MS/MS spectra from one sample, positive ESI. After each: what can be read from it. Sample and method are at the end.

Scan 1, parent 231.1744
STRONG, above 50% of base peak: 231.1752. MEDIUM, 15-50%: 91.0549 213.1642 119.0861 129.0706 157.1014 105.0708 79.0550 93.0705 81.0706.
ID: The ion is C16H23O+. (p = 1.00). RT = 0.1 min.
Assigned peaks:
  79.0550 C6H7+
  81.0706 C6H9+
  91.0549 C7H7+
  93.0705 C7H9+
  105.0708 C8H9+
  119.0861 C9H11+
  129.0706 C10H9+
  157.1014 C12H13+
  213.1642 C16H21+
  231.1752 precursor

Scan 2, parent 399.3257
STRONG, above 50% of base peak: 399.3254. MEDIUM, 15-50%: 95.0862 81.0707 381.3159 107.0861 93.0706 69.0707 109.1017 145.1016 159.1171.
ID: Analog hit: ergocalciferol | C=C1CCC(O)CC1=CC=C1CCCC2(C)C1CCC2C(C)C=CC(C)C(C)C | [M+H]+ | delta +1.9793 | +O -CH2. Formula C27H42O2, [M+H]+. The formula is firmer than the structure. RT = 0.2 min.
Assigned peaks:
  69.0707 C5H9+
  81.0707 C6H9+
  93.0706 C7H9+
  95.0862 C7H11+
  107.0861 C8H11+
  109.1017 C8H13+
  145.1016 C11H13+
  159.1171 C12H15+
  381.3159 C27H41O+
  399.3254 precursor

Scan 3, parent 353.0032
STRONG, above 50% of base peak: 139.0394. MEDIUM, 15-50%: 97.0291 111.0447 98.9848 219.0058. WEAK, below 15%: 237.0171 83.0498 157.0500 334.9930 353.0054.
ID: The ion is C7H15O12P2+. Likely class: Organooxygen compounds. (p = 1.00). RT = 0.6 min.
Assigned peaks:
  83.0498 C5H7O+
  97.0291 C5H5O2+
  98.9848 H4O4P+
  111.0447 C6H7O2+
  139.0394 C7H7O3+
  157.0500 C7H9O4+
  353.0054 precursor
Ranked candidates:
  sedoheptulose 1,7-bisphosphate, O=C(COP(=O)(O)O)C(O)C(O)C(O)C(O)COP(=O)(O)O as [M+H-H2O]+ (30%)
  O=C(COP(=O)(O)O)C(=O)CC(O)C(O)COP(=O)(O)O as [M+H]+ (in silico) (3%)
  something else (67%)

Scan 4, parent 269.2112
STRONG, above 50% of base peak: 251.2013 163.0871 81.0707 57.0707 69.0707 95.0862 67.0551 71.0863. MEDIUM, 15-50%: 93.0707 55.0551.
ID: The ion is C16H29O3+. (p = 0.97). RT = 1.4 min.
Assigned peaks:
  55.0551 C4H7+
  57.0707 C4H9+
  67.0551 C5H7+
  69.0707 C5H9+
  71.0863 C5H11+
  81.0707 C6H9+
  93.0707 C7H9+
  95.0862 C7H11+
  251.2013 C16H27O2+

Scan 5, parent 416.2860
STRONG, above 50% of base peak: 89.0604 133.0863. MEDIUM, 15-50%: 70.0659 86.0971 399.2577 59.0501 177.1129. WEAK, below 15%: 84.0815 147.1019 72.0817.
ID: The ion is C18H42NO9+. Likely class: Organooxygen compounds. (p = 1.00). RT = 2.3 min.
Assigned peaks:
  59.0501 C3H7O+
  89.0604 C4H9O2+
  133.0863 C6H13O3+
  147.1019 C7H15O3+
  177.1129 C8H17O4+

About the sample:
Species: Mus musculus
MS platform: Q Exactive Plus
Method: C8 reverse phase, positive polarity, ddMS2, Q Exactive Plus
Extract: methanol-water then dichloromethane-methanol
Health: healthy
Latitude and longitude as deposited: 35.19 N, 97.44 W
Material: lung tissue
Treatment: uninfected control
Data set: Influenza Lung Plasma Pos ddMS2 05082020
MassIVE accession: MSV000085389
